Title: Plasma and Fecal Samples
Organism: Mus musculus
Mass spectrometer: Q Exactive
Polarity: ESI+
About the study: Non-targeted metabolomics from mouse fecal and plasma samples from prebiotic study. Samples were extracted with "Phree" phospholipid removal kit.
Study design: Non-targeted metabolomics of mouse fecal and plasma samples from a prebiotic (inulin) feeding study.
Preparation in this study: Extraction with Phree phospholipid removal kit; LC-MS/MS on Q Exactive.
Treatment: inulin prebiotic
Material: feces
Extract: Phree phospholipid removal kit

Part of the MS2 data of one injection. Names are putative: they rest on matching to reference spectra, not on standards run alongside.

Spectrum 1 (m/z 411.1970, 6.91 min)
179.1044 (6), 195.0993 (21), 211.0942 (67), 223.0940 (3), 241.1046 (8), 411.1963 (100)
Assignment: Not annotated.

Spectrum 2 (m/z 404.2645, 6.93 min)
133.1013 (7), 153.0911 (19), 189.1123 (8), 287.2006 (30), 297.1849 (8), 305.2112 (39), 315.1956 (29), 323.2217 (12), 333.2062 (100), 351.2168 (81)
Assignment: Ion C20H38NO7+, likely [M+NH4]+ of C20H34O7; structure open.
Peaks:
- 351.2168: C20H31O5+ (2 H2O + NH3 lost)
- 333.2062: C20H29O4+ (H9NO3 lost)
- 323.2217: C19H31O4+ (CH7NO3 lost)
- 315.1956: C20H27O3+ (H11NO4 lost)
- 305.2112: C19H29O3+ (CH9NO4 lost)
- 287.2006: C19H27O2+
- 189.1123: C9H17O4+
- 153.0911: C9H13O2+
- 133.1013: C10H13+

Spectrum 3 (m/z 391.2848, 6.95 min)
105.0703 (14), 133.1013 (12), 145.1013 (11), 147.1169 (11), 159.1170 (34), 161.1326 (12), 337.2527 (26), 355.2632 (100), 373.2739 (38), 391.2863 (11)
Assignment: The ion is C24H39O4+.
Peaks:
- 391.2863: C24H39O4+ (precursor)
- 373.2739: C24H37O3+ (H2O lost)
- 355.2632: C24H35O2+ (2 H2O lost)
- 337.2527: C24H33O+ (3 H2O lost)
- 161.1326: C12H17+
- 159.1170: C12H15+
- 147.1169: C11H15+
- 145.1013: C11H13+
- 133.1013: C10H13+
- 105.0703: C8H9+

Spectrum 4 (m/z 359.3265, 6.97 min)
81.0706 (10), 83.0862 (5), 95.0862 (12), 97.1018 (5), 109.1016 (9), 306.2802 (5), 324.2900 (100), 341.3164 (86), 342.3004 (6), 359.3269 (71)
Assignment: Ion C20H43N2O3+, likely [M+H]+ of C20H42N2O3; structure open.
Possible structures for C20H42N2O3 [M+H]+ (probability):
- NCCCCNC(=O)CCCCCCCCC(O)CCCCCCO (in silico) (8%)
- NCCCCNC(=O)CCCCCCCC(O)CCCCCCCO (in silico) (7%)
- not listed (85%)
Peaks:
- 359.3269: C20H43N2O3+ (precursor)
- 342.3004: C20H40NO3+ (NH3 lost)
- 341.3164: C20H41N2O2+ (H2O lost)
- 324.2900: C20H38NO2+ (H2O + NH3 lost)
- 306.2802: C20H36NO+ (2 H2O + NH3 lost)
- 109.1016: C8H13+
- 97.1018: C7H13+
- 95.0862: C7H11+
- 83.0862: C6H11+
- 81.0706: C6H9+

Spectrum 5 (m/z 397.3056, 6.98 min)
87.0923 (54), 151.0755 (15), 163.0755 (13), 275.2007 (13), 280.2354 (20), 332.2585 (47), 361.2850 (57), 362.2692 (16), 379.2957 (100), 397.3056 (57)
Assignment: Tentative composition C22H41N2O4+.
Peaks:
- 397.3056: C22H41N2O4+ (precursor)
- 379.2957: C22H39N2O3+ (H2O lost)
- 362.2692: C22H36NO3+ (H2O + NH3 lost)
- 361.2850: C22H37N2O2+ (2 H2O lost)
- 332.2585: C21H34NO2+ (CH7NO2 lost)
- 163.0755: C10H11O2+
- 151.0755: C9H11O2+
- 87.0923: C4H11N2+

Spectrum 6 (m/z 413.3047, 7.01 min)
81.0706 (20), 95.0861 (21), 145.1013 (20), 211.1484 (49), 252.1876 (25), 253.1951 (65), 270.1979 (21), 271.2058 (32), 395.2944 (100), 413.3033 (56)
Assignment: Level 3: related to the [M+H-2H2O]+ ion of trihydroxycholestanoic acid, CC(CCCC(C)C1CCC2C3C(O)CC4CC(O)CCC4(C)C3CC(O)C12C)C(=O)O, with -H2 (-2.0157 Da). Ion formula C27H41O3+. Treat the relationship as a lead only.
Peaks:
- 413.3033: C27H41O3+ (precursor)
- 395.2944: C27H39O2+ (H2O lost)
- 253.1951: C19H25+
- 252.1876: C19H24+•
- 211.1484: C16H19+
- 145.1013: C11H13+
- 95.0861: C7H11+

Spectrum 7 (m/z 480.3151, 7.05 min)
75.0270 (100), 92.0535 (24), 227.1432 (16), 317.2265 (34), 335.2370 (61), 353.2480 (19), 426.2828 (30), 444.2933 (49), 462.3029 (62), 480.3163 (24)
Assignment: The ion is C27H46NO4S+. Likely class: Steroids and steroid derivatives.
Peaks:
- 480.3163: C27H46NO4S+ (precursor)
- 462.3029: C27H44NO3S+ (H2O lost)
- 444.2933: C27H42NO2S+ (2 H2O lost)
- 426.2828: C27H40NOS+ (3 H2O lost)
- 353.2480: C24H33O2+
- 335.2370: C24H31O+
- 317.2265: C24H29+
- 227.1432: C16H19O+
- 92.0535: C3H10NS+
- 75.0270: C3H7S+

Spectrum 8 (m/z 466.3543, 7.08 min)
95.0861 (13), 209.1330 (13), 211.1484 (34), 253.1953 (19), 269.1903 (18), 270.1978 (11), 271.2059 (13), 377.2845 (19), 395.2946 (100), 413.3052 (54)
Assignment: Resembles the [M+NH4]+ spectrum of trihydroxycholestanoic acid (CC(CCCC(C)C1CCC2C3C(O)CC4CC(O)CCC4(C)C3CC(O)C12C)C(=O)O, m/z 468.3684); the precursor differs by -H2. Formula C27H44O5, [M+NH4]+. Likely change: two fewer hydrogens (one more ring or double bond). The formula is firmer than the structure.
Peaks:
- 413.3052: C27H41O3+ (2 H2O + NH3 lost)
- 395.2946: C27H39O2+ (H9NO3 lost)
- 377.2845: C27H37O+ (H11NO4 lost)
- 253.1953: C19H25+
- 211.1484: C16H19+
- 95.0861: C7H11+

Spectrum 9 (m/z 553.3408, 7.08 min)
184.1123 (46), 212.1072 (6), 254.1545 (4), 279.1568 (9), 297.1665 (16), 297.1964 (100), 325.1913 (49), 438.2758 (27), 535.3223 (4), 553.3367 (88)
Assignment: Not annotated.

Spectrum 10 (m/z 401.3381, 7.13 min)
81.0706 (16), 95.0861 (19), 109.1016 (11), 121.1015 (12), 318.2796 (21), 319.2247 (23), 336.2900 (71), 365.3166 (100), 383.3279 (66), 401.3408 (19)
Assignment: The ion is C22H45N2O4+.
Peaks:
- 401.3408: C22H45N2O4+ (precursor)
- 383.3279: C22H43N2O3+ (H2O lost)
- 365.3166: C22H41N2O2+ (2 H2O lost)
- 336.2900: C21H38NO2+ (CH7NO2 lost)
- 318.2796: C21H36NO+ (CH9NO3 lost)
- 121.1015: C9H13+
- 109.1016: C8H13+
- 95.0861: C7H11+
- 81.0706: C6H9+

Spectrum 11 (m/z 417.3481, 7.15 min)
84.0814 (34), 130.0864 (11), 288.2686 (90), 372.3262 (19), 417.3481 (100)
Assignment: Ion C26H45N2O2+; neutral C26H44N2O2, RDBE 6; structure open.
Peaks:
- 417.3481: C26H45N2O2+ (precursor)
- 372.3262: C25H42NO+ (CH3NO lost)
- 288.2686: C20H34N+
- 130.0864: C6H12NO2+
- 84.0814: C5H10N+

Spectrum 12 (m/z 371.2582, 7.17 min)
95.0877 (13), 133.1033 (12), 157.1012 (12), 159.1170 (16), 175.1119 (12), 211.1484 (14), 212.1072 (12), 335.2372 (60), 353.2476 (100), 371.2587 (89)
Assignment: The ion is C24H35O3+. Likely class: Steroids and steroid derivatives.
Peaks:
- 371.2587: C24H35O3+ (precursor)
- 353.2476: C24H33O2+ (H2O lost)
- 335.2372: C24H31O+ (2 H2O lost)
- 211.1484: C16H19+
- 175.1119: C12H15O+
- 159.1170: C12H15+
- 157.1012: C12H13+

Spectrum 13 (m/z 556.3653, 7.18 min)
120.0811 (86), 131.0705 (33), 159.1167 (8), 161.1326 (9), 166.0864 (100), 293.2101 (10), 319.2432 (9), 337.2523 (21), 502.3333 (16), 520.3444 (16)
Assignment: Phe-CA, CC(CCC(=O)NC(Cc1ccccc1)C(=O)O)C1CCC2C3C(O)CC4CC(O)CCC4(C)C3CC(O)C12C or a close isomer (C33H49NO6, [M+H]+). Likely class: Steroids and steroid derivatives.
Peaks:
- 520.3444: C33H46NO4+ (2 H2O lost)
- 502.3333: C33H44NO3+ (3 H2O lost)
- 337.2523: C24H33O+
- 319.2432: C24H31+
- 166.0864: C9H12NO2+
- 161.1326: C12H17+
- 159.1167: C12H15+
- 131.0705: C6H11O3+
- 120.0811: C8H10N+

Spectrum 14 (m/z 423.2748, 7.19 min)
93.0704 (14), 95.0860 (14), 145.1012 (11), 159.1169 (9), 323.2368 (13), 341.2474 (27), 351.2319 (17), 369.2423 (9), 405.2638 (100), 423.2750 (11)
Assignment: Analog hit: 12-Ketolithocholic acid | CC(CCC(=O)O)C1CCC2C3CCC4CC(O)CCC4(C)C3CC(=O)C12C | [M+H]+ | delta +31.9898 | +O2. Ion C24H39O6+, neutral C24H38O6. The formula is firmer than the structure.
Peaks:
- 423.2750: C24H39O6+ (precursor)
- 405.2638: C24H37O5+ (H2O lost)
- 369.2423: C24H33O3+ (3 H2O lost)
- 351.2319: C24H31O2+ (H8O4 lost)
- 341.2474: C23H33O2+ (CH6O4 lost)
- 159.1169: C12H15+
- 145.1012: C11H13+
- 95.0860: C7H11+
- 93.0704: C7H9+

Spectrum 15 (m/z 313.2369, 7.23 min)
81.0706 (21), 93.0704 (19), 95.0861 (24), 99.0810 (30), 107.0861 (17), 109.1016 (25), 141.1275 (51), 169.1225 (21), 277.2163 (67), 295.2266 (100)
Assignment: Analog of FA 18:2;O; mass difference +15.9949, +O. Ion C18H33O4+, neutral C18H32O4. The formula is firmer than the structure.
Peaks:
- 295.2266: C18H31O3+ (H2O lost)
- 277.2163: C18H29O2+ (2 H2O lost)
- 169.1225: C10H17O2+
- 109.1016: C8H13+
- 107.0861: C8H11+
- 99.0810: C6H11O+
- 95.0861: C7H11+
- 93.0704: C7H9+
- 81.0706: C6H9+

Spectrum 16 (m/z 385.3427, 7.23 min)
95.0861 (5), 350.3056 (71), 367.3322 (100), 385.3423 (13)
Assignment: Ion C22H45N2O3+, likely [M+H]+ of C22H44N2O3; structure open.
Peaks:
- 385.3423: C22H45N2O3+ (precursor)
- 367.3322: C22H43N2O2+ (H2O lost)
- 350.3056: C22H40NO2+ (H2O + NH3 lost)
- 95.0861: C7H11+

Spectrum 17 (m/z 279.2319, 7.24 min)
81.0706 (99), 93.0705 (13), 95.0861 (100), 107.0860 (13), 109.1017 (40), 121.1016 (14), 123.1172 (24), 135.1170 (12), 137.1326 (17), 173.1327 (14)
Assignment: [M+H]+ of FA 18:3, C18H30O2; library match, given at the level the spectrum supports. Belongs to fatty acid.
Peaks:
- 137.1326: C10H17+
- 135.1170: C10H15+
- 123.1172: C9H15+
- 121.1016: C9H13+
- 109.1017: C8H13+
- 107.0860: C8H11+
- 95.0861: C7H11+
- 93.0705: C7H9+
- 81.0706: C6H9+

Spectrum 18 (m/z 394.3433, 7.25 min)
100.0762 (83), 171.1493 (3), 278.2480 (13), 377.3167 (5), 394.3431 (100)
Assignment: Ion C23H44N3O2+, likely [M+H]+ of C23H43N3O2; structure open.
Possible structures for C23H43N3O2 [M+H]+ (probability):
- CCCCCC=CCC=CCCCC(=O)NCCCCNCCCNC(C)=O (in silico) (15%)
- not listed (85%)
Peaks:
- 394.3431: C23H44N3O2+ (precursor)
- 377.3167: C23H41N2O2+ (NH3 lost)
- 278.2480: C18H32NO+
- 171.1493: C9H19N2O+
- 100.0762: C5H10NO+

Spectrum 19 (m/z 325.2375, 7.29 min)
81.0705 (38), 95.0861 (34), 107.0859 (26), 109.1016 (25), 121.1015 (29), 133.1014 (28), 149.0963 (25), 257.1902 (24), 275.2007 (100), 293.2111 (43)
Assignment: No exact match. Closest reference: FA 18:2;O3 ([M+H-H2O]+ 311.2217), shifted by +14.0157 (+CH2). That gives C19H33O4+. Most simply one more CH2 (methylated form or homolog), position undetermined. The link is tentative.
Peaks:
- 293.2111: C18H29O3+ (CH4O lost)
- 275.2007: C18H27O2+ (CH6O2 lost)
- 257.1902: C18H25O+ (CH8O3 lost)
- 149.0963: C10H13O+
- 133.1014: C10H13+
- 121.1015: C9H13+
- 109.1016: C8H13+
- 107.0859: C8H11+
- 95.0861: C7H11+
- 81.0705: C6H9+

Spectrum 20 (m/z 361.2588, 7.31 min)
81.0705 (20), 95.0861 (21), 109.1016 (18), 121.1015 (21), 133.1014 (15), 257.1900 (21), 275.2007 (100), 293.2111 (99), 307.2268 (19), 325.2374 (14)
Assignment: Ion C19H37O6+, likely [M+H]+ of C19H36O6; structure open. Likely class: Fatty Acyls.
Peaks:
- 325.2374: C19H33O4+ (2 H2O lost)
- 307.2268: C19H31O3+ (3 H2O lost)
- 293.2111: C18H29O3+ (CH8O3 lost)
- 275.2007: C18H27O2+ (CH10O4 lost)
- 257.1900: C18H25O+
- 133.1014: C10H13+
- 121.1015: C9H13+
- 109.1016: C8H13+
- 95.0861: C7H11+
- 81.0705: C6H9+

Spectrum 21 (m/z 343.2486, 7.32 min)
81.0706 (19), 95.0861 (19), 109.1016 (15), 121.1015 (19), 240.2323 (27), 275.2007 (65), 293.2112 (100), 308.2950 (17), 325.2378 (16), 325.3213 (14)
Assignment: Ion C19H35O5+, likely [M+H]+ of C19H34O5; structure open.
Possible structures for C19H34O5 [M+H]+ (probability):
- 13-Hydroxy-9-methoxy-10-oxo-11-octadecenoic acid, CCCCCC(O)C=CC(=O)C(CCCCCCCC(=O)O)OC (9%)
- not listed (91%)
Peaks:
- 325.2378: C19H33O4+ (H2O lost)
- 293.2112: C18H29O3+ (CH6O2 lost)
- 275.2007: C18H27O2+ (CH8O3 lost)
- 121.1015: C9H13+
- 109.1016: C8H13+
- 95.0861: C7H11+
- 81.0706: C6H9+

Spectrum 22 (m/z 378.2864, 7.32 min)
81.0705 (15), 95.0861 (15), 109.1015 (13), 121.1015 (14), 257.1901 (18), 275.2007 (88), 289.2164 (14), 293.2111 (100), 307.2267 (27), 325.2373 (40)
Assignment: Ion C19H40NO6+, likely [M+NH4]+ of C19H36O6; structure open. Likely class: Fatty Acyls.
Peaks:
- 325.2373: C19H33O4+ (2 H2O + NH3 lost)
- 307.2267: C19H31O3+ (H9NO3 lost)
- 293.2111: C18H29O3+ (CH11NO3 lost)
- 289.2164: C19H29O2+ (H11NO4 lost)
- 275.2007: C18H27O2+
- 121.1015: C9H13+
- 109.1015: C8H13+
- 95.0861: C7H11+
- 81.0705: C6H9+

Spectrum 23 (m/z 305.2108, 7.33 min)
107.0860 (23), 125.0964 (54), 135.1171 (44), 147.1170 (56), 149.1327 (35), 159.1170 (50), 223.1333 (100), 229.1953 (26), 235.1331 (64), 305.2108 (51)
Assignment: The ion is C19H29O3+.
Peaks:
- 305.2108: C19H29O3+ (precursor)
- 235.1331: C14H19O3+ (C5H10 lost)
- 229.1953: C17H25+ (C2H4O3 lost)
- 223.1333: C13H19O3+ (C6H10 lost)
- 159.1170: C12H15+
- 149.1327: C11H17+
- 147.1170: C11H15+
- 135.1171: C10H15+
- 125.0964: C8H13O+
- 107.0860: C8H11+

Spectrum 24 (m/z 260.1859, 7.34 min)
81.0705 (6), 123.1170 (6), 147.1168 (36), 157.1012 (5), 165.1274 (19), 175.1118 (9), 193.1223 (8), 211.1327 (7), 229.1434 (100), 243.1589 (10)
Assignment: The ion is C13H26NO4+.
Peaks:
- 243.1589: C13H23O4+ (NH3 lost)
- 229.1434: C12H21O4+ (CH5N lost)
- 211.1327: C12H19O3+ (CH7NO lost)
- 193.1223: C12H17O2+ (CH9NO2 lost)
- 175.1118: C12H15O+ (CH11NO3 lost)
- 165.1274: C11H17O+ (C2H9NO3 lost)
- 157.1012: C12H13+
- 147.1168: C11H15+
- 123.1170: C9H15+
- 81.0705: C6H9+

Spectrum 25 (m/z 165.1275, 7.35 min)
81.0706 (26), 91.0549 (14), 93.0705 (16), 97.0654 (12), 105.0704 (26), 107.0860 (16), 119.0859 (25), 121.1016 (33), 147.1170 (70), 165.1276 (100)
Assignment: The ion is C11H17O+. Likely class: Organooxygen compounds. Possibly formed in the source.
Peaks:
- 165.1276: C11H17O+ (precursor)
- 147.1170: C11H15+ (H2O lost)
- 121.1016: C9H13+ (C2H4O lost)
- 119.0859: C9H11+ (C2H6O lost)
- 107.0860: C8H11+ (C3H6O lost)
- 105.0704: C8H9+ (C3H8O lost)
- 97.0654: C6H9O+ (C5H8 lost)
- 93.0705: C7H9+ (C4H8O lost)
- 91.0549: C7H7+ (C4H10O lost)
- 81.0706: C6H9+ (C5H8O lost)

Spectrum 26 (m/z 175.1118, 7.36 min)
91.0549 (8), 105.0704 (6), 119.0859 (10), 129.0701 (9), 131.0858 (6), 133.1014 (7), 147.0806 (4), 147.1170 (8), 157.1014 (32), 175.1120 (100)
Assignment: The ion is C12H15O+. Possibly formed in the source.
Peaks:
- 175.1120: C12H15O+ (precursor)
- 157.1014: C12H13+ (H2O lost)
- 147.1170: C11H15+ (CO lost)
- 147.0806: C10H11O+ (C2H4 lost)
- 133.1014: C10H13+ (C2H2O lost)
- 131.0858: C10H11+ (C2H4O lost)
- 129.0701: C10H9+ (C2H6O lost)
- 119.0859: C9H11+ (C3H4O lost)
- 105.0704: C8H9+ (C4H6O lost)
- 91.0549: C7H7+ (C5H8O lost)

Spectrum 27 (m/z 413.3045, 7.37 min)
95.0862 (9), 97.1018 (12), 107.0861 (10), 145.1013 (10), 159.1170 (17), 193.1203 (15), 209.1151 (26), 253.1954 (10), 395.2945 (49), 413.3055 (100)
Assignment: The ion is C27H41O3+. Likely class: Steroids and steroid derivatives.
Peaks:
- 413.3055: C27H41O3+ (precursor)
- 395.2945: C27H39O2+ (H2O lost)
- 253.1954: C19H25+
- 159.1170: C12H15+
- 145.1013: C11H13+
- 107.0861: C8H11+
- 97.1018: C7H13+
- 95.0862: C7H11+

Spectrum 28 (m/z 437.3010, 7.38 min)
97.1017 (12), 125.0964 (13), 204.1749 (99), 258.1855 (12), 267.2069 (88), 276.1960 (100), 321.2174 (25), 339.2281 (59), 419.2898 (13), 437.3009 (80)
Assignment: Tentative composition C24H41N2O5+.
Peaks:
- 437.3009: C24H41N2O5+ (precursor)
- 419.2898: C24H39N2O4+ (H2O lost)
- 339.2281: C18H31N2O4+ (C6H10O lost)
- 321.2174: C18H29N2O3+
- 276.1960: C17H26NO2+
- 267.2069: C15H27N2O2+
- 258.1855: C17H24NO+
- 204.1749: C14H22N+
- 125.0964: C8H13O+
- 97.1017: C7H13+

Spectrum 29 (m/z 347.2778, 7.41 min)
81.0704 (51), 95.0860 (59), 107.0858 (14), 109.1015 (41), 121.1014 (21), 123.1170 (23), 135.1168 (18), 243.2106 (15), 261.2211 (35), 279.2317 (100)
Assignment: Ion C19H39O5+, likely [M+H]+ of C19H38O5; structure open. Likely class: Fatty Acyls.
Possible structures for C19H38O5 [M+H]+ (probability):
- methyl 9,10,18-trihydroxyoctadecanoate, COC(=O)CCCCCCCC(O)C(O)CCCCCCCCO (4%)
- 9,18-dihydroxy-10-methoxyoctadecanoic acid, COC(CCCCCCCCO)C(O)CCCCCCCC(=O)O (4%)
- 10,18-dihydroxy-9-methoxyoctadecanoic acid, COC(CCCCCCCC(=O)O)C(O)CCCCCCCCO (4%)
- not listed (88%)
Peaks:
- 279.2317: C18H31O2+ (CH8O3 lost)
- 261.2211: C18H29O+ (CH10O4 lost)
- 243.2106: C18H27+
- 135.1168: C10H15+
- 123.1170: C9H15+
- 121.1014: C9H13+
- 109.1015: C8H13+
- 107.0858: C8H11+
- 95.0860: C7H11+
- 81.0704: C6H9+

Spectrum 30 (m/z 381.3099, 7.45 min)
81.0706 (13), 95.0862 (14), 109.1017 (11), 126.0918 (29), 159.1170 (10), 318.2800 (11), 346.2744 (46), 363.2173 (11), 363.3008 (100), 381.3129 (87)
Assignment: Formula only (level 4): C22H40N2O3, [M+H]+.
Peaks:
- 381.3129: C22H41N2O3+ (precursor)
- 363.3008: C22H39N2O2+ (H2O lost)
- 346.2744: C22H36NO2+ (H2O + NH3 lost)
- 318.2800: C21H36NO+ (CH5NO2 lost)
- 159.1170: C12H15+
- 126.0918: C7H12NO+
- 109.1017: C8H13+
- 95.0862: C7H11+
- 81.0706: C6H9+

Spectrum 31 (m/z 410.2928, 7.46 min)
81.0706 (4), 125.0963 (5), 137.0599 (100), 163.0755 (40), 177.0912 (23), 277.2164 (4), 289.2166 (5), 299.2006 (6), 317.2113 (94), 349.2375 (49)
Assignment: Unassigned.

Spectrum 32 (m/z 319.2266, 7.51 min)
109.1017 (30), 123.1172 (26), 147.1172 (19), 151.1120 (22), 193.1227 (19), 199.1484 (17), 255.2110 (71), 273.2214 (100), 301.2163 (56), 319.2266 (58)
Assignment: The ion is C20H31O3+. Likely class: Prenol lipids.
Peaks:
- 319.2266: C20H31O3+ (precursor)
- 301.2163: C20H29O2+ (H2O lost)
- 273.2214: C19H29O+ (CH2O2 lost)
- 255.2110: C19H27+ (CH2O2 + H2O lost)
- 199.1484: C15H19+
- 193.1227: C12H17O2+
- 151.1120: C10H15O+
- 147.1172: C11H15+
- 123.1172: C9H15+
- 109.1017: C8H13+

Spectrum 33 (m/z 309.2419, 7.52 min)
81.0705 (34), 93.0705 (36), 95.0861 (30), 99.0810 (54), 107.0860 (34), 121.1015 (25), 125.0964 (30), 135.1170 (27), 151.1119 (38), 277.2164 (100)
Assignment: The ion is C19H33O3+. Likely class: Fatty Acyls.
Peaks:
- 277.2164: C18H29O2+ (CH4O lost)
- 151.1119: C10H15O+
- 135.1170: C10H15+
- 125.0964: C8H13O+
- 121.1015: C9H13+
- 107.0860: C8H11+
- 99.0810: C6H11O+
- 95.0861: C7H11+
- 93.0705: C7H9+
- 81.0705: C6H9+

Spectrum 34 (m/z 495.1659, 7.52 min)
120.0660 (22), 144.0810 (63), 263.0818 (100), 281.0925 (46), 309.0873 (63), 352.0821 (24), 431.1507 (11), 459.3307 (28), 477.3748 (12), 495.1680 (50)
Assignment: Ion C28H23N4O5+, likely [M+H]+ of C28H22N4O5; structure open.
Possible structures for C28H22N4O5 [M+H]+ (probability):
- O=C(NC(Cc1c[nH]c2ccccc12)C(=O)O)c1cc2c([nH]c3ccccc32)c(-c2ccc(CO)o2)n1 (in silico) (19%)
- not listed (81%)
Peaks:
- 495.1680: C28H23N4O5+ (precursor)
- 431.1507: C27H19N4O2+ (CH2O2 + H2O lost)
- 352.0821: C17H12N4O5+•
- 309.0873: C17H13N2O4+
- 281.0925: C16H13N2O3+
- 263.0818: C16H11N2O2+
- 144.0810: C10H10N+
- 120.0660: C4H10NO3+

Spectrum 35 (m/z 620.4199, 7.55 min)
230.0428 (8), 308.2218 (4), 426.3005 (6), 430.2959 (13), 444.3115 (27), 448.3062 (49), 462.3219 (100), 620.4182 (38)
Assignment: Unknown.

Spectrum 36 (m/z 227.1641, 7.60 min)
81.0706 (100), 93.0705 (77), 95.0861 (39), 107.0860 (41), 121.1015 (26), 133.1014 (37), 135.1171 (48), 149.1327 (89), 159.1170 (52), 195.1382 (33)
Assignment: The ion is C13H23O3+.
Peaks:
- 195.1382: C12H19O2+ (CH4O lost)
- 159.1170: C12H15+ (CH8O3 lost)
- 149.1327: C11H17+ (C2H6O3 lost)
- 135.1171: C10H15+ (C3H8O3 lost)
- 133.1014: C10H13+ (C3H10O3 lost)
- 121.1015: C9H13+
- 107.0860: C8H11+
- 95.0861: C7H11+
- 93.0705: C7H9+
- 81.0706: C6H9+

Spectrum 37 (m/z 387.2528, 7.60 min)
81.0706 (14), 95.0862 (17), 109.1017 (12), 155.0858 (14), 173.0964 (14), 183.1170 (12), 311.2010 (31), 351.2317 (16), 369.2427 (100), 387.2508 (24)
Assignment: Ion C24H35O4+, likely [M+H]+ of C24H34O4; structure open.
Possible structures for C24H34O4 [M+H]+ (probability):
- 12alpha-hydroxy-3-oxochola-4,6-dien-24-oate, CC(CCC(=O)O)C1CCC2C3C=CC4=CC(=O)CCC4(C)C3CC(O)C12C (31%)
- CC(CCC(=O)O)C1CCC2C3C(=O)C=C4C=C(O)CCC4(C)C3CCC12C (4%)
- not listed (65%)
Peaks:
- 387.2508: C24H35O4+ (precursor)
- 369.2427: C24H33O3+ (H2O lost)
- 351.2317: C24H31O2+ (2 H2O lost)
- 311.2010: C21H27O2+ (C3H8O2 lost)
- 183.1170: C14H15+
- 173.0964: C12H13O+
- 155.0858: C12H11+
- 109.1017: C8H13+
- 95.0862: C7H11+
- 81.0706: C6H9+

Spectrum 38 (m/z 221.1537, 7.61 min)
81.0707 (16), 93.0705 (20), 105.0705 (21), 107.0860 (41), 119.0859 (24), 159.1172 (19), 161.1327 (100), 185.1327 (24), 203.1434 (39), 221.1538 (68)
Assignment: The ion is C14H21O2+.
Peaks:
- 221.1538: C14H21O2+ (precursor)
- 203.1434: C14H19O+ (H2O lost)
- 185.1327: C14H17+ (2 H2O lost)
- 161.1327: C12H17+ (C2H4O2 lost)
- 159.1172: C12H15+ (C2H6O2 lost)
- 119.0859: C9H11+
- 107.0860: C8H11+
- 105.0705: C8H9+
- 93.0705: C7H9+
- 81.0707: C6H9+
